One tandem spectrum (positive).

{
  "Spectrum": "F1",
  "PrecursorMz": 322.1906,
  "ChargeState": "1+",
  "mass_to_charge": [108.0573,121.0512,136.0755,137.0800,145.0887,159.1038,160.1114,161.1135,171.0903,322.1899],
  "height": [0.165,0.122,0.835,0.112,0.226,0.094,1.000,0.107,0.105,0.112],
  "label": ["","","C8H10NO+","","","","C11H14N+","","C11H11N2+","C20H24N3O+ precursor"]
}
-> Ion formula C20H24N3O+; adduct and structure open. Likely class: Phenol ethers. (p = 0.99). tR 6.0 min.

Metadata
Species named by the depositors: Homo sapiens
Mass spectrometer: maXis
Sample metadata: health: asthma; material: child mattress dust
Study: Mattress Dust
Accession: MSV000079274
